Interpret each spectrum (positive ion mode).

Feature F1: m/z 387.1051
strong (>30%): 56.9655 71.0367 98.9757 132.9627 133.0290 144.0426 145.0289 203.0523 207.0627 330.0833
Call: Not annotated. Collision energy 27.5.

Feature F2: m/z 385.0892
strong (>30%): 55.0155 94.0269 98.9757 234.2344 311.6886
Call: Not annotated. Collision energy 27.5.

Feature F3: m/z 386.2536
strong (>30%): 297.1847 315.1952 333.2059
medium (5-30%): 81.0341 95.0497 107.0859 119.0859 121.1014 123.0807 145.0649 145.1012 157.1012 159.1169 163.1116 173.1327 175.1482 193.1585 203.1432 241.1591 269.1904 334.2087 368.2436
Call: Ion C20H36NO6+, likely [M+NH4]+ of C20H32O6; structure open. Collision energy 27.5.
Peak formulas, by exact mass: 81.0341 C5H5O+ | 95.0497 C6H7O+ | 107.0859 C8H11+ | 119.0859 C9H11+ | 121.1014 C9H13+ | 123.0807 C8H11O+ | 145.0649 C10H9O+ | 145.1012 C11H13+ | 157.1012 C12H13+ | 159.1169 C12H15+ | 163.1116 C11H15O+ | 173.1327 C13H17+ | 175.1482 C13H19+ | 193.1585 C13H21O+ | 203.1432 C14H19O+ | 241.1591 C17H21O+ | 269.1904 C19H25O+ | 297.1847 C20H25O2+ loss of H11NO4 | 315.1952 C20H27O3+ loss of H9NO3 | 333.2059 C20H29O4+ loss of 2 H2O + NH3 | 368.2436 C20H34NO5+ loss of H2O

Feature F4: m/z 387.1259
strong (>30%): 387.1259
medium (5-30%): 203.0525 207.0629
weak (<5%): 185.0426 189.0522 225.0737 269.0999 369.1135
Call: Ion C15H24NaO10+, likely [M+Na]+ of C15H24O10; structure open. Collision energy 27.5.
Peak formulas, by exact mass: 185.0426 C6H10NaO5+ | 189.0522 C9H10NaO3+ | 203.0525 C6H12NaO6+ | 207.0629 C9H12NaO4+ | 225.0737 C9H14NaO5+ | 269.0999 C11H18NaO6+ | 387.1259 precursor
Possible structures for C15H24O10 [M+Na]+ (probability): Harpagide, CC1(O)CC(O)C2(O)C=COC(OC3OC(CO)C(O)C(O)C3O)C12 (12%) | something else (88%)

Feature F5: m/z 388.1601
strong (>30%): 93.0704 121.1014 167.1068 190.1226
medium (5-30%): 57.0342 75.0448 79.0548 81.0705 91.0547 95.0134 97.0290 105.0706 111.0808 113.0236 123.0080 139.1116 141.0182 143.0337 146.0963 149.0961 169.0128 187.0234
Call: The ion is C17H26NO9+. Collision energy 27.5.
Peak formulas, by exact mass: 57.0342 C3H5O+ | 75.0448 C3H7O2+ | 79.0548 C6H7+ | 81.0705 C6H9+ | 91.0547 C7H7+ | 93.0704 C7H9+ | 95.0134 C5H3O2+ | 97.0290 C5H5O2+ | 105.0706 C8H9+ | 111.0808 C7H11O+ | 113.0236 C5H5O3+ | 121.1014 C9H13+ | 139.1116 C9H15O+ | 141.0182 C6H5O4+ | 143.0337 C6H7O4+ | 149.0961 C10H13O+ | 167.1068 C10H15O2+ | 169.0128 C7H5O5+ | 187.0234 C7H7O6+ | 190.1226 C12H16NO+

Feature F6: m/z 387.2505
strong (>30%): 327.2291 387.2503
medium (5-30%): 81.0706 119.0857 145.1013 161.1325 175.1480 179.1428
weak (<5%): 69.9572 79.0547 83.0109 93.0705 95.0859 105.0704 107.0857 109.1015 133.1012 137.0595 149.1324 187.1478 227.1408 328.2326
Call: Ion C22H36NaO4+, likely [M+Na]+ of C22H36O4; structure open. Collision energy 27.5.
Peak formulas, by exact mass: 79.0547 C6H7+ | 81.0706 C6H9+ | 83.0109 C2H4NaO2+ | 93.0705 C7H9+ | 95.0859 C7H11+ | 105.0704 C8H9+ | 107.0857 C8H11+ | 109.1015 C8H13+ | 119.0857 C9H11+ | 133.1012 C10H13+ | 137.0595 C8H9O2+ | 145.1013 C11H13+ | 149.1324 C11H17+ | 161.1325 C12H17+ | 175.1480 C13H19+ | 179.1428 C12H19O+ | 187.1478 C14H19+ | 227.1408 C14H20NaO+ | 327.2291 C20H32NaO2+ loss of C2H4O2 | 387.2503 precursor

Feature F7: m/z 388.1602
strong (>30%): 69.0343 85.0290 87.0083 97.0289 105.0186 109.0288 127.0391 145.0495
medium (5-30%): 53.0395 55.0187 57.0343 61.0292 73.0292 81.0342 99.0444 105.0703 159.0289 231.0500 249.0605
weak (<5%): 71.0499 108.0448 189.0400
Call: Ion C17H26NO9+, likely [M+NH4]+ of C17H22O9; structure open. Collision energy 27.5.
Peak formulas, by exact mass: 53.0395 C4H5+ | 55.0187 C3H3O+ | 57.0343 C3H5O+ | 61.0292 C2H5O2+ | 69.0343 C4H5O+ | 71.0499 C4H7O+ | 73.0292 C3H5O2+ | 81.0342 C5H5O+ | 85.0290 C4H5O2+ | 87.0083 C3H3O3+ | 97.0289 C5H5O2+ | 99.0444 C5H7O2+ | 105.0186 C3H5O4+ | 105.0703 C8H9+ | 109.0288 C6H5O2+ | 127.0391 C6H7O3+ | 145.0495 C6H9O4+ | 159.0289 C6H7O5+ | 231.0500 C9H11O7+ | 249.0605 C9H13O8+
Possible structures for C17H22O9 [M+NH4]+ (probability): O=C(O)CC(=O)OCC1OC(OCCc2ccccc2)C(O)C(O)C1O (in silico) (15%) | something else (85%)

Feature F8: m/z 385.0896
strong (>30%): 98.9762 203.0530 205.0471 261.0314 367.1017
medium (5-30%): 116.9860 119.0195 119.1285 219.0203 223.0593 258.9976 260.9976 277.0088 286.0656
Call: No annotation. Collision energy 27.5.

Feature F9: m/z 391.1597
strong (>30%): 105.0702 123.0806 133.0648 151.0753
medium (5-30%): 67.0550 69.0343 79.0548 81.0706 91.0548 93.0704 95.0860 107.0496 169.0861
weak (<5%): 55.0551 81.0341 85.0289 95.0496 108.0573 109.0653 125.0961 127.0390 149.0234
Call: Ion C17H27O10+, likely [M+H]+ of C17H26O10; structure open. Likely class: Prenol lipids. Collision energy 27.5.
Peak formulas, by exact mass: 55.0551 C4H7+ | 67.0550 C5H7+ | 69.0343 C4H5O+ | 79.0548 C6H7+ | 81.0341 C5H5O+ | 81.0706 C6H9+ | 85.0289 C4H5O2+ | 91.0548 C7H7+ | 93.0704 C7H9+ | 95.0860 C7H11+ | 105.0702 C8H9+ | 107.0496 C7H7O+ | 109.0653 C7H9O+ | 123.0806 C8H11O+ | 133.0648 C9H9O+ | 151.0753 C9H11O2+ | 169.0861 C9H13O3+

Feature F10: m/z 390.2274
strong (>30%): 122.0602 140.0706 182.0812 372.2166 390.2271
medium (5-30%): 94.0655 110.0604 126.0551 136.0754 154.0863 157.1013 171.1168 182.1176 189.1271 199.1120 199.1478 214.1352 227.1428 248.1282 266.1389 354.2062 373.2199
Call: The ion is C22H32NO5+. Collision energy 27.5.
Peak formulas, by exact mass: 94.0655 C6H8N+ | 110.0604 C6H8NO+ | 122.0602 C7H8NO+ | 126.0551 C6H8NO2+ | 136.0754 C8H10NO+ | 140.0706 C7H10NO2+ | 154.0863 C8H12NO2+ | 157.1013 C12H13+ | 171.1168 C13H15+ | 182.0812 C9H12NO3+ | 182.1176 C10H16NO2+ | 189.1271 C13H17O+ | 199.1120 C14H15O+ | 199.1478 C15H19+ | 214.1352 C15H18O+• | 227.1428 C16H19O+ | 248.1282 C14H18NO3+ | 266.1389 C14H20NO4+ | 354.2062 C22H28NO3+ loss of 2 H2O | 372.2166 C22H30NO4+ loss of H2O | 390.2271 precursor

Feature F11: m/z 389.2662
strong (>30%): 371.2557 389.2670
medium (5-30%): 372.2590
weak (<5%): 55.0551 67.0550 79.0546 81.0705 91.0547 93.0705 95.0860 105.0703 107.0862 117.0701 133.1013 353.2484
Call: Ion C22H38NaO4+, likely [M+Na]+ of C22H38O4; structure open. Collision energy 27.5.
Peak formulas, by exact mass: 105.0703 C8H9+ | 371.2557 C22H36NaO3+ loss of H2O | 389.2670 precursor
Possible structures for C22H38O4 [M+Na]+ (probability): C=CC(O)(CC=CC1C(O)CC(=O)C1CCCCCCCO)CCCC (22%) | CCCCCC(O)C=CC1C(CCCCCCC(=O)O)=C(CC)CC1O (7%) | 7-[2-(3-hydroxydec-1-enyl)-5-oxocyclopentyl]heptanoic acid, CCCCCCCC(O)C=CC1CCC(=O)C1CCCCCCC(=O)O (6%) | CCCCC(C)(O)CC=CC1C(O)CC(=O)C1CCCCCCC(C)=O (4%) | CCC1CC(C)(C(O)C=CC2C(O)CC(=O)C2CCCCCCCO)C1 (3%) | something else (58%)

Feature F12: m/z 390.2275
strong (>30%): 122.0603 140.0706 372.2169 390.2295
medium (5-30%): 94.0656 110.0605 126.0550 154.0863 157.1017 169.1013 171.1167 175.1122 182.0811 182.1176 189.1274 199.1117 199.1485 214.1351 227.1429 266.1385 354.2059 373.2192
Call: The ion is C22H32NO5+. Collision energy 27.5.
Peak formulas, by exact mass: 94.0656 C6H8N+ | 110.0605 C6H8NO+ | 122.0603 C7H8NO+ | 126.0550 C6H8NO2+ | 140.0706 C7H10NO2+ | 154.0863 C8H12NO2+ | 157.1017 C12H13+ | 169.1013 C13H13+ | 171.1167 C13H15+ | 175.1122 C12H15O+ | 182.0811 C9H12NO3+ | 182.1176 C10H16NO2+ | 189.1274 C13H17O+ | 199.1117 C14H15O+ | 199.1485 C15H19+ | 227.1429 C16H19O+ | 266.1385 C14H20NO4+ | 354.2059 C22H28NO3+ loss of 2 H2O | 372.2169 C22H30NO4+ loss of H2O | 390.2295 precursor

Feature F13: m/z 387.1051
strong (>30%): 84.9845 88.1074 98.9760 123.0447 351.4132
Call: Not annotated. Collision energy 27.5.

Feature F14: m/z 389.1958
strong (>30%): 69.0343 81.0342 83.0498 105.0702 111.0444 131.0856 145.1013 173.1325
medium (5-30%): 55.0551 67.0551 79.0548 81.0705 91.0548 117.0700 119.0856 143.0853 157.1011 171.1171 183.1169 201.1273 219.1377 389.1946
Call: The ion is C22H29O6+. Collision energy 27.5.
Peak formulas, by exact mass: 55.0551 C4H7+ | 67.0551 C5H7+ | 69.0343 C4H5O+ | 79.0548 C6H7+ | 81.0342 C5H5O+ | 81.0705 C6H9+ | 83.0498 C5H7O+ | 91.0548 C7H7+ | 105.0702 C8H9+ | 111.0444 C6H7O2+ | 117.0700 C9H9+ | 119.0856 C9H11+ | 131.0856 C10H11+ | 143.0853 C11H11+ | 145.1013 C11H13+ | 157.1011 C12H13+ | 171.1171 C13H15+ | 173.1325 C13H17+ | 183.1169 C14H15+ | 201.1273 C14H17O+ | 219.1377 C14H19O2+ | 389.1946 precursor

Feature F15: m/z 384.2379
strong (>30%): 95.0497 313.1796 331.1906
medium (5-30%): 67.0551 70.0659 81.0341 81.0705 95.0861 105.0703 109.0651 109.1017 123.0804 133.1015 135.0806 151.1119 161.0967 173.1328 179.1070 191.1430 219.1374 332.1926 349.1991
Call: The ion is C20H34NO6+. Collision energy 27.5.
Peak formulas, by exact mass: 67.0551 C5H7+ | 81.0341 C5H5O+ | 81.0705 C6H9+ | 95.0497 C6H7O+ | 95.0861 C7H11+ | 105.0703 C8H9+ | 109.0651 C7H9O+ | 109.1017 C8H13+ | 123.0804 C8H11O+ | 133.1015 C10H13+ | 135.0806 C9H11O+ | 151.1119 C10H15O+ | 161.0967 C11H13O+ | 173.1328 C13H17+ | 179.1070 C11H15O2+ | 191.1430 C13H19O+ | 219.1374 C14H19O2+ | 313.1796 C20H25O3+ loss of H9NO3 | 331.1906 C20H27O4+ loss of 2 H2O + NH3

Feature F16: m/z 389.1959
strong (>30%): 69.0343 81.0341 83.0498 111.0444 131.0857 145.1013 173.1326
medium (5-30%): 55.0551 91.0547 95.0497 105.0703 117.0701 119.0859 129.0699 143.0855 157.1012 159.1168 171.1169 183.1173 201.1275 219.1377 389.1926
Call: The ion is C22H29O6+. Collision energy 27.5.
Peak formulas, by exact mass: 55.0551 C4H7+ | 69.0343 C4H5O+ | 81.0341 C5H5O+ | 83.0498 C5H7O+ | 91.0547 C7H7+ | 95.0497 C6H7O+ | 105.0703 C8H9+ | 111.0444 C6H7O2+ | 117.0701 C9H9+ | 119.0859 C9H11+ | 129.0699 C10H9+ | 131.0857 C10H11+ | 143.0855 C11H11+ | 145.1013 C11H13+ | 157.1012 C12H13+ | 159.1168 C12H15+ | 171.1169 C13H15+ | 173.1326 C13H17+ | 183.1173 C14H15+ | 201.1275 C14H17O+ | 219.1377 C14H19O2+ | 389.1926 precursor

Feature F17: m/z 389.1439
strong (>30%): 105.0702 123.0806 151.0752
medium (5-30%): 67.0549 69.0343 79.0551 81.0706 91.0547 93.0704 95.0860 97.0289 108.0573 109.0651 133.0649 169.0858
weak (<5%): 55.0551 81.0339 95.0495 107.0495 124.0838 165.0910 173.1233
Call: Ion C17H25O10+, likely [M+H]+ of C17H24O10; structure open. Collision energy 27.5.
Peak formulas, by exact mass: 55.0551 C4H7+ | 67.0549 C5H7+ | 69.0343 C4H5O+ | 79.0551 C6H7+ | 81.0706 C6H9+ | 91.0547 C7H7+ | 93.0704 C7H9+ | 95.0860 C7H11+ | 97.0289 C5H5O2+ | 105.0702 C8H9+ | 107.0495 C7H7O+ | 109.0651 C7H9O+ | 123.0806 C8H11O+ | 133.0649 C9H9O+ | 151.0752 C9H11O2+ | 169.0858 C9H13O3+

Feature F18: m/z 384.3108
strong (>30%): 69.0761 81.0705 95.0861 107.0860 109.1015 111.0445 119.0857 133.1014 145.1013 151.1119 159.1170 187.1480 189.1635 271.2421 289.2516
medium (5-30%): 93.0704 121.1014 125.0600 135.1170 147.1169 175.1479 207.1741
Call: Tentative composition C22H42NO4+. Collision energy 27.5.
Peak formulas, by exact mass: 81.0705 C6H9+ | 93.0704 C7H9+ | 95.0861 C7H11+ | 107.0860 C8H11+ | 109.1015 C8H13+ | 111.0445 C6H7O2+ | 119.0857 C9H11+ | 121.1014 C9H13+ | 125.0600 C7H9O2+ | 133.1014 C10H13+ | 135.1170 C10H15+ | 145.1013 C11H13+ | 147.1169 C11H15+ | 151.1119 C10H15O+ | 159.1170 C12H15+ | 175.1479 C13H19+ | 187.1480 C14H19+ | 189.1635 C14H21+ | 207.1741 C14H23O+ | 271.2421 C20H31+

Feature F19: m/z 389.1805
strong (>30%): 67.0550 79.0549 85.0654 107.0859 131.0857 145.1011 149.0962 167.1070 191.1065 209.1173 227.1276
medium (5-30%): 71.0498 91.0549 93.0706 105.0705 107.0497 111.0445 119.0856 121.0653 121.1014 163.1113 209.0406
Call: Ion C18H29O9+, likely [M+H]+ of C18H28O9; structure open. Likely class: Fatty Acyls. Collision energy 27.5.
Peak formulas, by exact mass: 67.0550 C5H7+ | 71.0498 C4H7O+ | 79.0549 C6H7+ | 85.0654 C5H9O+ | 91.0549 C7H7+ | 93.0706 C7H9+ | 105.0705 C8H9+ | 107.0497 C7H7O+ | 107.0859 C8H11+ | 111.0445 C6H7O2+ | 119.0856 C9H11+ | 121.0653 C8H9O+ | 121.1014 C9H13+ | 131.0857 C10H11+ | 145.1011 C11H13+ | 149.0962 C10H13O+ | 163.1113 C11H15O+ | 167.1070 C10H15O2+ | 191.1065 C12H15O2+ | 209.1173 C12H17O3+ | 227.1276 C12H19O4+
Possible structures for C18H28O9 [M+H]+ (probability): 12:4+3O fatty acyl hexoside, O=C(O)CC1CCC(=O)C1CC=CCCOC1OC(CO)C(O)C(O)C1O (9%) | CC=CC(CC1C(=O)CCC1CC(=O)O)OC1OC(CO)C(O)C(O)C1O (5%) | O=C(O)CC1CCC(=O)C1CC=CCCOC1(O)C(CO)OCC(O)C1O (3%) | something else (83%)

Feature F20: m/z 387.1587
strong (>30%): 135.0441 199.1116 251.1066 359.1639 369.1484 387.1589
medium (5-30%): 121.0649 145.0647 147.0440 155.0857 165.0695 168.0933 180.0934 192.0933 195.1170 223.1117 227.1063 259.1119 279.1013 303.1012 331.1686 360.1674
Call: The ion is C25H23O4+. Collision energy 27.5.
Peak formulas, by exact mass: 121.0649 C8H9O+ | 135.0441 C8H7O2+ | 145.0647 C10H9O+ | 147.0440 C9H7O2+ | 155.0857 C12H11+ | 165.0695 C13H9+ | 180.0934 C14H12+• | 192.0933 C15H12+• | 195.1170 C15H15+ | 199.1116 C14H15O+ | 223.1117 C16H15O+ | 227.1063 C15H15O2+ | 251.1066 C17H15O2+ | 259.1119 C19H15O+ | 279.1013 C18H15O3+ | 303.1012 C20H15O3+ loss of C5H8O | 331.1686 C23H23O2+ loss of C2O2 | 359.1639 C24H23O3+ loss of CO | 369.1484 C25H21O3+ loss of H2O | 387.1589 precursor

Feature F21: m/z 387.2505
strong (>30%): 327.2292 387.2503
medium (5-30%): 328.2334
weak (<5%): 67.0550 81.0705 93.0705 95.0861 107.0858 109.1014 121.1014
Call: Ion C22H36NaO4+, likely [M+Na]+ of C22H36O4; structure open. Collision energy 27.5.
Peak formulas, by exact mass: 81.0705 C6H9+ | 327.2292 C20H32NaO2+ loss of C2H4O2 | 387.2503 precursor

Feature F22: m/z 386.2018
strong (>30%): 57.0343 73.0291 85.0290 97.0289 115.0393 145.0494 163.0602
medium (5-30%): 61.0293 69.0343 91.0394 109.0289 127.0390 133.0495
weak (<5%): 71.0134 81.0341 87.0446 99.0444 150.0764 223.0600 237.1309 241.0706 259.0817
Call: Ion C15H32NO10+, likely [M+NH4]+ of C15H28O10; structure open. Collision energy 27.5.
Peak formulas, by exact mass: 57.0343 C3H5O+ | 61.0293 C2H5O2+ | 69.0343 C4H5O+ | 73.0291 C3H5O2+ | 81.0341 C5H5O+ | 85.0290 C4H5O2+ | 91.0394 C3H7O3+ | 97.0289 C5H5O2+ | 99.0444 C5H7O2+ | 109.0289 C6H5O2+ | 115.0393 C5H7O3+ | 127.0390 C6H7O3+ | 133.0495 C5H9O4+ | 145.0494 C6H9O4+ | 163.0602 C6H11O5+

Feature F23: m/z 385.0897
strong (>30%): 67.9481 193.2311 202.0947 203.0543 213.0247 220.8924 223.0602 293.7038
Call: Unknown. Collision energy 27.5.

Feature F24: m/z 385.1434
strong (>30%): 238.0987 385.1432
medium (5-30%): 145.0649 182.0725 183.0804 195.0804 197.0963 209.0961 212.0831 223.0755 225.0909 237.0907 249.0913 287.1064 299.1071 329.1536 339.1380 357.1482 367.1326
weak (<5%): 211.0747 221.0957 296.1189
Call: The ion is C25H21O4+. Collision energy 27.5.
Peak formulas, by exact mass: 145.0649 C10H9O+ | 182.0725 C13H10O+• | 183.0804 C13H11O+ | 195.0804 C14H11O+ | 197.0963 C14H13O+ | 209.0961 C15H13O+ | 211.0747 C14H11O2+ | 212.0831 C14H12O2+• | 221.0957 C16H13O+ | 223.0755 C15H11O2+ | 225.0909 C15H13O2+ | 237.0907 C16H13O2+ | 238.0987 C16H14O2+• | 249.0913 C17H13O2+ | 287.1064 C20H15O2+ loss of C5H6O2 | 299.1071 C21H15O2+ loss of C4H6O2 | 329.1536 C23H21O2+ loss of C2O2 | 339.1380 C24H19O2+ loss of CH2O2 | 357.1482 C24H21O3+ loss of CO | 367.1326 C25H19O3+ loss of H2O | 385.1432 precursor

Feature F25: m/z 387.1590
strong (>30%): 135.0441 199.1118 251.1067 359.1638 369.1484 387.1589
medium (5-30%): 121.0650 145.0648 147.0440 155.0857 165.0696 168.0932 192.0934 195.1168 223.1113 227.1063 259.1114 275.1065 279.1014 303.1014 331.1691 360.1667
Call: The ion is C25H23O4+. Collision energy 27.5.
Peak formulas, by exact mass: 121.0650 C8H9O+ | 135.0441 C8H7O2+ | 145.0648 C10H9O+ | 147.0440 C9H7O2+ | 155.0857 C12H11+ | 165.0696 C13H9+ | 192.0934 C15H12+• | 195.1168 C15H15+ | 199.1118 C14H15O+ | 223.1113 C16H15O+ | 227.1063 C15H15O2+ | 251.1067 C17H15O2+ | 259.1114 C19H15O+ | 275.1065 C19H15O2+ | 279.1014 C18H15O3+ | 303.1014 C20H15O3+ loss of C5H8O | 331.1691 C23H23O2+ loss of C2O2 | 359.1638 C24H23O3+ loss of CO | 369.1484 C25H21O3+ loss of H2O | 387.1589 precursor

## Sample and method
Organism listed for the study: Leonurus japonicus
Acquired on: Q Exactive
Study: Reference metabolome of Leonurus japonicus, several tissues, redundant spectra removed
